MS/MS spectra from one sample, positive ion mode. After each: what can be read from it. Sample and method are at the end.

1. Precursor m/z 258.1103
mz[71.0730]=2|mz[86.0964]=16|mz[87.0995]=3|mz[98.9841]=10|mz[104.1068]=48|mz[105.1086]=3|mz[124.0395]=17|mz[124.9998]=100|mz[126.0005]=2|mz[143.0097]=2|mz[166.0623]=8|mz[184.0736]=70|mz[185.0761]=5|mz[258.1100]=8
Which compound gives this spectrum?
Glycero-3-phosphocholine, C8H20NO6P, [M+H]+, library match (level 2). SMILES C[N+](C)(C)CCOP(=O)([O-])OCC(O)CO. Compound class: Glycerophospholipids. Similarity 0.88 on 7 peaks. Retention 0.3 min.
Peaks:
86.0964 C5H12N+ (C3H9O6P lost)
98.9841 H4O4P+ (C8H17NO2 lost)
104.1068 C5H14NO+ choline
124.9998 C2H6O4P+ (C6H15NO2 lost)
166.0623 C5H13NO3P+ from *P(=O)([O-])OCC[N+](C)(C)C
184.0736 C5H15NO4P+ phosphocholine head group
258.1100 precursor

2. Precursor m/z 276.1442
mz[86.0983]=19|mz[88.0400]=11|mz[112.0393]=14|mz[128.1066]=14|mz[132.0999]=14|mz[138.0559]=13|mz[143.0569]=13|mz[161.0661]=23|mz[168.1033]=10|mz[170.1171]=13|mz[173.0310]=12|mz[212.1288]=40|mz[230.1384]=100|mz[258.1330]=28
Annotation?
Ion formula C12H22NO6+; adduct and structure open. Class: Carboxylic acids and derivatives. Confidence 1.00. Retention 0.4 min.
Peaks:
88.0400 C3H6NO2+ (C9H16O4 lost)
112.0393 C5H6NO2+ (C7H16O4 lost)
128.1066 C7H14NO+ (C5H8O5 lost)
138.0559 C7H8NO2+ (C5H14O4 lost)
170.1171 C9H16NO2+ (C3H6O4 lost)
173.0310 C6H7NO5+•
212.1288 C11H18NO3+ (CH2O2 + H2O lost)
230.1384 C11H20NO4+ (CH2O2 lost)
258.1330 C12H20NO5+ (H2O lost)

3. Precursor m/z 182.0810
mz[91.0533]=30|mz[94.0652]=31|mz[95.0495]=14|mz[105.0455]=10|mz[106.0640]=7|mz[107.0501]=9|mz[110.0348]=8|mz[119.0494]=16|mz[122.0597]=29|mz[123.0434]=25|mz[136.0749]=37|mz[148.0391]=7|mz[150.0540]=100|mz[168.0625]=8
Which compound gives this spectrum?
Likely formula C9H11NO3 ([M+H]+, ion C9H12NO3+). Confidence 0.94. Retention 0.4 min.
Peaks:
91.0533 C7H7+ (C2H5NO3 lost)
94.0652 C6H8N+ (C3H4O3 lost)
95.0495 C6H7O+ (C3H5NO2 lost)
106.0640 C7H8N+ (C2H4O3 lost)
107.0501 C7H7O+ (C2H5NO2 lost)
119.0494 C8H7O+ (CH5NO2 lost)
122.0597 C7H8NO+ (C2H4O2 lost)
123.0434 C7H7O2+ (C2H5NO lost)
136.0749 C8H10NO+ (CH2O2 lost)
148.0391 C8H6NO2+ (CH6O lost)
150.0540 C8H8NO2+ (CH4O lost)

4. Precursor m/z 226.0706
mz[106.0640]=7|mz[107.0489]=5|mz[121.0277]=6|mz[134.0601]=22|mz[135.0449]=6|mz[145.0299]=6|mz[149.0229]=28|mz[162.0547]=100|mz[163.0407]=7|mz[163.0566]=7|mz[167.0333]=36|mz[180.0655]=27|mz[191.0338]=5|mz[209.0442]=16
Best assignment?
Likely formula C10H11NO5 ([M+H]+, ion C10H12NO5+). Class: Carboxylic acids and derivatives. Confidence 0.97. Retention 0.5 min.
Structure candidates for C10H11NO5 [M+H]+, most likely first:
3-carboxytyrosine, NC(Cc1ccc(O)c(C(=O)O)c1)C(=O)O 50%
other 50%
Peaks:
106.0640 C7H8N+ (C3H4O5 lost)
107.0489 C7H7O+ (C3H5NO4 lost)
121.0277 C7H5O2+ (C3H7NO3 lost)
134.0601 C8H8NO+ (C2H4O4 lost)
135.0449 C8H7O2+ (C2H5NO3 lost)
149.0229 C8H5O3+ (C2H7NO2 lost)
162.0547 C9H8NO2+ (CH2O2 + H2O lost)
167.0333 C8H7O4+ (C2H5NO lost)
180.0655 C9H10NO3+ (CH2O2 lost)
191.0338 C10H7O4+ (H2O + NH3 lost)
209.0442 C10H9O5+ (NH3 lost)

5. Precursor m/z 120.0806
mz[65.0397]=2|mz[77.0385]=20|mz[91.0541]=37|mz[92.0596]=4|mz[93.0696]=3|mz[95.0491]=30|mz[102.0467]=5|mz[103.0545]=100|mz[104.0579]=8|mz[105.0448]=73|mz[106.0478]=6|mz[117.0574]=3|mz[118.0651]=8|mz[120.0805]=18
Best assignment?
Ion formula C8H10N+; adduct and structure open. Confidence 1.00. Retention 0.6 min.
Peaks:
77.0385 C6H5+ (C2H5N lost)
91.0541 C7H7+ (CH3N lost)
103.0545 C8H7+ (NH3 lost)
120.0805 precursor

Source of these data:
Source given for the study: food metagenome
MS platform: maXis
This injection: method: C18 RP-UHPLC, maXis Impact QTOF, positive mode; treatment: raw; extract: ethanol; material: brussel sprout
Project: Qiime2 Metabolomics Plugin - Tutorial - Categorical Data
